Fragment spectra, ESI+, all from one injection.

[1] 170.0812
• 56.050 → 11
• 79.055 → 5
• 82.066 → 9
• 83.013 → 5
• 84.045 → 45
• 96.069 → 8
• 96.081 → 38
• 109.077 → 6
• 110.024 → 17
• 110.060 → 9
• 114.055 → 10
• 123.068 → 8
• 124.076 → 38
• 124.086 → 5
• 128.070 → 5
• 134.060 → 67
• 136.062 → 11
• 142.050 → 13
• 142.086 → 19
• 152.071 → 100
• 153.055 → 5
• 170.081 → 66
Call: The ion is C8H12NO3+. Collision energy 27.5.
Peak assignments: 56.050 C3H6N+; 79.055 C6H7+ loss of C2H5NO3; 82.066 C5H8N+ loss of C3H4O3; 83.013 C4H3O2+ loss of C4H9NO; 84.045 C4H6NO+ loss of C4H6O2; 96.081 C6H10N+ loss of C2H2O3; 110.024 C5H4NO2+ loss of C3H8O; 110.060 C6H8NO+ loss of C2H4O2; 114.055 C5H8NO2+ loss of C3H4O; 124.076 C7H10NO+ loss of CH2O2; 128.070 C6H10NO2+ loss of C2H2O; 134.060 C8H8NO+ loss of 2 H2O; 142.050 C6H8NO3+ loss of C2H4; 142.086 C7H12NO2+ loss of CO; 152.071 C8H10NO2+ loss of H2O; 153.055 C8H9O3+ loss of NH3; 170.081 precursor

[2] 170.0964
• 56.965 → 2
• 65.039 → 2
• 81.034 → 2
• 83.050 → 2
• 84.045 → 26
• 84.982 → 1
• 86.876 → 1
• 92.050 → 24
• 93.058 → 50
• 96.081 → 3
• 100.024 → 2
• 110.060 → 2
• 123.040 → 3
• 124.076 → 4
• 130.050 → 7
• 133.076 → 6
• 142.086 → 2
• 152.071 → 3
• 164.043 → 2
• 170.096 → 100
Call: The ion is C12H12N+. Collision energy 27.5.
Peak assignments: 65.039 C5H5+; 92.050 C6H6N+ loss of C6H6; 93.058 C6H7N+•; 170.096 precursor

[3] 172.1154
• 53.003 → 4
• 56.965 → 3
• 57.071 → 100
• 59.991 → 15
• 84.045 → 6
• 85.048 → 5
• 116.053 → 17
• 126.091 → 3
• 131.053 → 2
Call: C9H18NS+; most likely C9H17NS as [M+H]+. No structure assigned. Collision energy 27.5.
Chance of each structure for C9H17NS [M+H]+: 1-isothiocyanato-2,4,4-trimethylpentane, CC(CN=C=S)CC(C)(C)C (0.12); 1-isothiocyanatooctane, CCCCCCCCN=C=S (0.11); CC(C)CCCCCN=C=S (in silico) (0.09); 1-isothiocyanato-2-methylheptane, CCCCCC(C)CN=C=S (0.03); other (0.65)
Peak assignments: 57.071 C4H9+; 59.991 CH2NS+; 116.053 C5H10NS+ loss of C4H8

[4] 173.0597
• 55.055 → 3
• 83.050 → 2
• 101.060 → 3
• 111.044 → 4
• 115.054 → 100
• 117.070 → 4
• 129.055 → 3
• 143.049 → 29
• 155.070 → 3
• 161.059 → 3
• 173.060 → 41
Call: The ion is C11H9O2+. Collision energy 27.5.
Peak assignments: 115.054 C9H7+ loss of C2H2O2; 143.049 C10H7O+ loss of CH2O; 173.060 precursor

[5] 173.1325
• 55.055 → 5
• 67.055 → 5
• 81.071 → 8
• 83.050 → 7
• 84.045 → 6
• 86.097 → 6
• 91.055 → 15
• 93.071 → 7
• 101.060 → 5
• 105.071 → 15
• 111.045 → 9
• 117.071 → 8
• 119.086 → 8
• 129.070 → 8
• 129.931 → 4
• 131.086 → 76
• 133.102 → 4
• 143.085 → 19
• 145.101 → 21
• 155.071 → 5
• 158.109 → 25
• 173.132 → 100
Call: The ion is C13H17+. Collision energy 27.5.
Peak assignments: 55.055 C4H7+; 67.055 C5H7+; 81.071 C6H9+ loss of C7H8; 91.055 C7H7+ loss of C6H10; 93.071 C7H9+ loss of C6H8; 105.071 C8H9+ loss of C5H8; 117.071 C9H9+ loss of C4H8; 119.086 C9H11+ loss of C4H6; 129.070 C10H9+ loss of C3H8; 131.086 C10H11+ loss of C3H6; 133.102 C10H13+ loss of C3H4; 143.085 C11H11+ loss of C2H6; 145.101 C11H13+ loss of C2H4; 158.109 C12H14+•; 173.132 precursor

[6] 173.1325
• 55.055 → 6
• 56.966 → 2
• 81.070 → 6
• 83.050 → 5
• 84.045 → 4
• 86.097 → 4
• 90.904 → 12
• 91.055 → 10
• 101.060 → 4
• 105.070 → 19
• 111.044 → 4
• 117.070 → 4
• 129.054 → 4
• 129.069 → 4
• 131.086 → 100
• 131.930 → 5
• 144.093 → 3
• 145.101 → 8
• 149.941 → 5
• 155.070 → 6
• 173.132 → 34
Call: The ion is C13H17+. Collision energy 27.5.
Chance of each structure: 1,1,6-Trimethyl-1,2-dihydronaphthalene, Cc1ccc2c(c1)C=CCC2(C)C as [M+H]+ (0.19); 4,6,7-trimethyl-1,2,3,4-tetrahydronaphthalen-1-ol, Cc1cc2c(cc1C)C(O)CCC2C as [M+H-H2O]+ (0.09); 2,2,4,7-tetramethyl-1,3-dihydroinden-1-ol, Cc1ccc(C)c2c1CC(C)(C)C2O as [M+H-H2O]+ (0.05); other (0.67)
Peak assignments: 55.055 C4H7+; 81.070 C6H9+ loss of C7H8; 91.055 C7H7+ loss of C6H10; 105.070 C8H9+ loss of C5H8; 131.086 C10H11+ loss of C3H6; 145.101 C11H13+ loss of C2H4; 173.132 precursor

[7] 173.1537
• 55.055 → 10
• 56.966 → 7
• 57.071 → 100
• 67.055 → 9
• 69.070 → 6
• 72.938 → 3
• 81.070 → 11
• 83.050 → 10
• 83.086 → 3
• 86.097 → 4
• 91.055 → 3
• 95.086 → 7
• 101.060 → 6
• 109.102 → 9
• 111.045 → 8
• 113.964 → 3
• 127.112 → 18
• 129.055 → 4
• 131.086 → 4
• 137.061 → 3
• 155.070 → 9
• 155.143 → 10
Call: C10H21O2+; most likely C10H20O2 as [M+H]+. No structure assigned. Collision energy 27.5.
Peak assignments: 55.055 C4H7+; 57.071 C4H9+; 67.055 C5H7+; 69.070 C5H9+; 81.070 C6H9+ loss of C4H12O2; 83.050 C5H7O+ loss of C5H14O; 95.086 C7H11+ loss of C3H10O2; 101.060 C5H9O2+ loss of C5H12; 109.102 C8H13+ loss of C2H8O2; 127.112 C8H15O+ loss of C2H6O; 155.143 C10H19O+ loss of H2O

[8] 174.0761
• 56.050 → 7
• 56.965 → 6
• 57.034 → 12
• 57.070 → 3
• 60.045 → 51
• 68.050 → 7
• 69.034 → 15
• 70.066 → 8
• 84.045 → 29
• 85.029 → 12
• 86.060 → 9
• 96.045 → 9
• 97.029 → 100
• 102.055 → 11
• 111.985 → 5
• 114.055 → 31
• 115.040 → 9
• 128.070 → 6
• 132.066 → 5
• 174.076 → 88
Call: The ion is C7H12NO4+. Collision energy 27.5.
Peak assignments: 56.050 C3H6N+; 57.034 C3H5O+; 60.045 C2H6NO+; 68.050 C4H6N+; 69.034 C4H5O+; 70.066 C4H8N+; 84.045 C4H6NO+ loss of C3H6O3; 85.029 C4H5O2+ loss of C3H7NO2; 86.060 C4H8NO+ loss of C3H4O3; 96.045 C5H6NO+ loss of C2H6O3; 97.029 C5H5O2+ loss of C2H7NO2; 102.055 C4H8NO2+ loss of C3H4O2; 114.055 C5H8NO2+ loss of C2H4O2; 115.040 C5H7O3+ loss of C2H5NO; 128.070 C6H10NO2+ loss of CH2O2; 132.066 C5H10NO3+ loss of C2H2O; 174.076 precursor

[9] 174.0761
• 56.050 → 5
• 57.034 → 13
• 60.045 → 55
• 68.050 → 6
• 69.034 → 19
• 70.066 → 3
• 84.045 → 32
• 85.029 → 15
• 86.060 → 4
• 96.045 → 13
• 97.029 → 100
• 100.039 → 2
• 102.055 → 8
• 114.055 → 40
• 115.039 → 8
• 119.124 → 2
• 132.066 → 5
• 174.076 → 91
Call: The ion is C7H12NO4+. Class: Organooxygen compounds. Collision energy 27.5.
Peak assignments: 56.050 C3H6N+; 57.034 C3H5O+; 60.045 C2H6NO+; 68.050 C4H6N+; 69.034 C4H5O+; 84.045 C4H6NO+ loss of C3H6O3; 85.029 C4H5O2+ loss of C3H7NO2; 86.060 C4H8NO+ loss of C3H4O3; 96.045 C5H6NO+ loss of C2H6O3; 97.029 C5H5O2+ loss of C2H7NO2; 102.055 C4H8NO2+ loss of C3H4O2; 114.055 C5H8NO2+ loss of C2H4O2; 115.039 C5H7O3+ loss of C2H5NO; 132.066 C5H10NO3+ loss of C2H2O; 174.076 precursor

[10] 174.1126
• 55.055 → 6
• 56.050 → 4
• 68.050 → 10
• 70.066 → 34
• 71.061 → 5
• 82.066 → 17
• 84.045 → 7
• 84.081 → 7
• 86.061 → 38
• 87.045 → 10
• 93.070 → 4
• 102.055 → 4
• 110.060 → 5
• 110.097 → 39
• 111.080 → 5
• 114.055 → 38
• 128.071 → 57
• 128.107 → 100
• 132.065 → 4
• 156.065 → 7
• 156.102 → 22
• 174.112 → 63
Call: C8H16NO3+; most likely C8H15NO3 as [M+H]+. No structure assigned. Class: Carboxylic acids and derivatives. Collision energy 27.5.
Peak assignments: 55.055 C4H7+; 56.050 C3H6N+; 68.050 C4H6N+; 70.066 C4H8N+; 82.066 C5H8N+ loss of C3H8O3; 84.045 C4H6NO+ loss of C4H10O2; 84.081 C5H10N+ loss of C3H6O3; 86.061 C4H8NO+ loss of C4H8O2; 87.045 C4H7O2+ loss of C4H9NO; 93.070 C7H9+ loss of CH7NO3; 102.055 C4H8NO2+ loss of C4H8O; 110.060 C6H8NO+ loss of C2H8O2; 110.097 C7H12N+ loss of CH2O2 + H2O; 111.080 C7H11O+ loss of CH5NO2; 114.055 C5H8NO2+ loss of C3H8O; 128.071 C6H10NO2+ loss of C2H6O; 128.107 C7H14NO+ loss of CH2O2; 132.065 C5H10NO3+ loss of C3H6; 156.102 C8H14NO2+ loss of H2O; 174.112 precursor

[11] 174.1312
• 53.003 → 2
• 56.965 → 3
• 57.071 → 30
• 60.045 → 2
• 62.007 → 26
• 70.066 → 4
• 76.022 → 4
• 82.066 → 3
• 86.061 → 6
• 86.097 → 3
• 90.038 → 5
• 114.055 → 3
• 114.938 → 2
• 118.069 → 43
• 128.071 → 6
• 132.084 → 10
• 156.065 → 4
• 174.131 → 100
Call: C9H20NS+; most likely C9H19NS as [M+H]+. No structure assigned. Collision energy 27.5.
Chance of each structure for C9H19NS [M+H]+: N,N-dibutylmethanethioamide, CCCCN(C=S)CCCC (0.22); other (0.78)
Peak assignments: 57.071 C4H9+; 62.007 CH4NS+; 70.066 C4H8N+; 76.022 C2H6NS+ loss of C7H14; 82.066 C5H8N+ loss of C4H12S; 86.097 C5H12N+ loss of C4H8S; 90.038 C3H8NS+ loss of C6H12; 118.069 C5H12NS+ loss of C4H8; 132.084 C6H14NS+ loss of C3H6; 174.131 precursor

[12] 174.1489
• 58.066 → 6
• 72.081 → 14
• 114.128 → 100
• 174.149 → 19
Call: C9H20NO2+; most likely C9H19NO2 as [M+H]+. No structure assigned. Collision energy 27.5.
Chance of each structure for C9H19NO2 [M+H]+: methyl (2S)-2-(dimethylamino)-4-methylpentanoate, COC(=O)C(CC(C)C)N(C)C (0.21); other (0.79)
Peak assignments: 58.066 C3H8N+; 72.081 C4H10N+; 114.128 C7H16N+ loss of C2H4O2; 174.149 precursor

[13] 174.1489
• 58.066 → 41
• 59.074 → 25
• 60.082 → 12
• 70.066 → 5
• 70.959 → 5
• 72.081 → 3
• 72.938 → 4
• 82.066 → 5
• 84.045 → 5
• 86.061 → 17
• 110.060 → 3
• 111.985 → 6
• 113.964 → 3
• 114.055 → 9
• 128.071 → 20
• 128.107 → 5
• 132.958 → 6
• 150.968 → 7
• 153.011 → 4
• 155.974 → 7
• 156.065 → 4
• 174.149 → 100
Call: The ion is C9H20NO2+. Collision energy 27.5.
Peak assignments: 58.066 C3H8N+; 60.082 C3H10N+; 70.066 C4H8N+; 72.081 C4H10N+; 82.066 C5H8N+ loss of C4H12O2; 84.045 C4H6NO+ loss of C5H14O; 86.061 C4H8NO+ loss of C5H12O; 128.107 C7H14NO+ loss of C2H6O; 174.149 precursor

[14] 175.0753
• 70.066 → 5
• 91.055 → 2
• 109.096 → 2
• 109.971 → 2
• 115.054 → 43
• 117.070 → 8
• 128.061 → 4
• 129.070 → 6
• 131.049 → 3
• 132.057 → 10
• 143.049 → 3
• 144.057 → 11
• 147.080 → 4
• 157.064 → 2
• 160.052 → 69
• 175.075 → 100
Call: The ion is C11H11O2+. Collision energy 27.5.
Peak assignments: 115.054 C9H7+ loss of C2H4O2; 117.070 C9H9+ loss of C2H2O2; 129.070 C10H9+ loss of CH2O2; 131.049 C9H7O+ loss of C2H4O; 132.057 C9H8O+•; 143.049 C10H7O+ loss of CH4O; 144.057 C10H8O+•; 147.080 C10H11O+ loss of CO; 160.052 C10H8O2+•; 175.075 precursor

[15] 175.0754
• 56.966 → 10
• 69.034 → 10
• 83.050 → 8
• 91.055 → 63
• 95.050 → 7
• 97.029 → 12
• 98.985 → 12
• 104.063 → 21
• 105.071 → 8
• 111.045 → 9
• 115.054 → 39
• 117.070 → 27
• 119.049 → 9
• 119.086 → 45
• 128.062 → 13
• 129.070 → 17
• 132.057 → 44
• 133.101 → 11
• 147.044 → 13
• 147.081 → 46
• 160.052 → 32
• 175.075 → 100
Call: The ion is C11H11O2+. Collision energy 27.5.
Chance of each structure for C11H12O3 [M+H-H2O]+: 2-methoxy-6-[(E)-prop-1-enyl]benzoic acid, CC=Cc1cccc(OC)c1C(=O)O (0.08); 5-methoxy-1,2-dihydronaphthalene-1,2-diol, COc1cccc2c1C=CC(O)C2O (0.06); 4-hydroxy-5-methoxy-3,4-dihydro-2H-naphthalen-1-one, COc1cccc2c1C(O)CCC2=O (0.04); Dehydrozingerone, COc1cc(C=CC(C)=O)ccc1O (0.04); other (0.78)
Peak assignments: 69.034 C4H5O+; 83.050 C5H7O+ loss of C6H4O; 91.055 C7H7+ loss of C4H4O2; 95.050 C6H7O+ loss of C5H4O; 97.029 C5H5O2+ loss of C6H6; 104.063 C8H8+•; 105.071 C8H9+ loss of C3H2O2; 111.045 C6H7O2+ loss of C5H4; 115.054 C9H7+ loss of C2H4O2; 117.070 C9H9+ loss of C2H2O2; 119.049 C8H7O+ loss of C3H4O; 119.086 C9H11+ loss of C2O2; 128.062 C10H8+•; 129.070 C10H9+ loss of CH2O2; 132.057 C9H8O+•; 147.044 C9H7O2+ loss of C2H4; 147.081 C10H11O+ loss of CO; 160.052 C10H8O2+•; 175.075 precursor

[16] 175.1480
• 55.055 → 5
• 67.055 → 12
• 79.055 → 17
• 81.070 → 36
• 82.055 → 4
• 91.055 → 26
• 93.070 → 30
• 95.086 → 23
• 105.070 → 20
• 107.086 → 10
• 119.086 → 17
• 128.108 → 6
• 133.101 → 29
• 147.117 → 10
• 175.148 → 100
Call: The ion is C13H19+. Collision energy 27.5.
Peak assignments: 55.055 C4H7+; 67.055 C5H7+; 79.055 C6H7+ loss of C7H12; 81.070 C6H9+ loss of C7H10; 91.055 C7H7+ loss of C6H12; 93.070 C7H9+ loss of C6H10; 95.086 C7H11+ loss of C6H8; 105.070 C8H9+ loss of C5H10; 107.086 C8H11+ loss of C5H8; 119.086 C9H11+ loss of C4H8; 133.101 C10H13+ loss of C3H6; 147.117 C11H15+ loss of C2H4; 175.148 precursor

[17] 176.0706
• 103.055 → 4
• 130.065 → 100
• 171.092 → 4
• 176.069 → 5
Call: C10H10NO2+; most likely C10H9NO2 as [M+H]+. No structure assigned. Collision energy 27.5.
Chance of each structure for C10H9NO2 [M+H]+: Indole-3-acetic acid, O=C(O)Cc1c[nH]c2ccccc12 (0.10); other (0.90)
Peak assignments: 130.065 C9H8N+ loss of CH2O2; 176.069 precursor

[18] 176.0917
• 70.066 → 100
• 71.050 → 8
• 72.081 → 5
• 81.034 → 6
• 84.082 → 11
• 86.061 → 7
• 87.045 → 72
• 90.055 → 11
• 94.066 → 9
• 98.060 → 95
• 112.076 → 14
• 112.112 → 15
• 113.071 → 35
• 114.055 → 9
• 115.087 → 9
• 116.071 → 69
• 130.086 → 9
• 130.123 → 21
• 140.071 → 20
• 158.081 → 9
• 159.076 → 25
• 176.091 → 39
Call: C7H14NO4+; most likely C7H13NO4 as [M+H]+. No structure assigned. Collision energy 27.5.
Chance of each structure for C7H13NO4 [M+H]+: Spermidic acid, O=C(O)CCCNCCC(=O)O (0.39); other (0.61)
Peak assignments: 70.066 C4H8N+; 71.050 C4H7O+; 72.081 C4H10N+; 81.034 C5H5O+ loss of C2H9NO3; 84.082 C5H10N+ loss of C2H4O4; 86.061 C4H8NO+ loss of C3H6O3; 87.045 C4H7O2+ loss of C3H7NO2; 90.055 C3H8NO2+ loss of C4H6O2; 94.066 C6H8N+ loss of CH6O4; 98.060 C5H8NO+ loss of C2H6O3; 112.076 C6H10NO+ loss of CH2O2 + H2O; 114.055 C5H8NO2+ loss of C2H6O2; 116.071 C5H10NO2+ loss of C2H4O2; 130.086 C6H12NO2+ loss of CH2O2; 140.071 C7H10NO2+ loss of 2 H2O; 158.081 C7H12NO3+ loss of H2O; 176.091 precursor

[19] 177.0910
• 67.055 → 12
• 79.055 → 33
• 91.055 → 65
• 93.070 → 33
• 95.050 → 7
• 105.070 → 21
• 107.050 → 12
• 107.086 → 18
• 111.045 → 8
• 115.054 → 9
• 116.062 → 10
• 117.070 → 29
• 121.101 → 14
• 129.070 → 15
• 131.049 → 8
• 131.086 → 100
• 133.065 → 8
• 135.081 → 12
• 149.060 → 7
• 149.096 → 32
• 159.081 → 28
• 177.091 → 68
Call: The ion is C11H13O2+. Collision energy 27.5.
Peak assignments: 67.055 C5H7+; 79.055 C6H7+ loss of C5H6O2; 91.055 C7H7+ loss of C4H6O2; 93.070 C7H9+ loss of C4H4O2; 95.050 C6H7O+ loss of C5H6O; 105.070 C8H9+ loss of C3H4O2; 107.050 C7H7O+ loss of C4H6O; 107.086 C8H11+ loss of C3H2O2; 111.045 C6H7O2+ loss of C5H6; 115.054 C9H7+ loss of C2H6O2; 116.062 C9H8+•; 117.070 C9H9+ loss of C2H4O2; 121.101 C9H13+ loss of C2O2; 129.070 C10H9+ loss of CH4O2; 131.049 C9H7O+ loss of C2H6O; 131.086 C10H11+ loss of CH2O2; 133.065 C9H9O+ loss of C2H4O; 135.081 C9H11O+ loss of C2H2O; 149.060 C9H9O2+ loss of C2H4; 149.096 C10H13O+ loss of CO; 159.081 C11H11O+ loss of H2O; 177.091 precursor

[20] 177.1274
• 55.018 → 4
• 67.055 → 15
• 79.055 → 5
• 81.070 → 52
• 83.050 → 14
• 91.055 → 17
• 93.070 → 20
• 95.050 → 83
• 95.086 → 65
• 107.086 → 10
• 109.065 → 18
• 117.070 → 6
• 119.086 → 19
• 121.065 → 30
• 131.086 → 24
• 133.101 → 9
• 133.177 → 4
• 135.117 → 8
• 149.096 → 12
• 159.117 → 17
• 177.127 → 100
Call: The ion is C12H17O+. Collision energy 27.5.
Peak assignments: 55.018 C3H3O+; 67.055 C5H7+; 79.055 C6H7+ loss of C6H10O; 81.070 C6H9+ loss of C6H8O; 83.050 C5H7O+ loss of C7H10; 91.055 C7H7+ loss of C5H10O; 93.070 C7H9+ loss of C5H8O; 95.050 C6H7O+ loss of C6H10; 95.086 C7H11+ loss of C5H6O; 107.086 C8H11+ loss of C4H6O; 109.065 C7H9O+ loss of C5H8; 117.070 C9H9+ loss of C3H8O; 119.086 C9H11+ loss of C3H6O; 121.065 C8H9O+ loss of C4H8; 131.086 C10H11+ loss of C2H6O; 133.101 C10H13+ loss of C2H4O; 135.117 C10H15+ loss of C2H2O; 149.096 C10H13O+ loss of C2H4; 159.117 C12H15+ loss of H2O; 177.127 precursor

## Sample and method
Study organism: Ginkgo biloba
Mass spectrometer: Q Exactive
Title: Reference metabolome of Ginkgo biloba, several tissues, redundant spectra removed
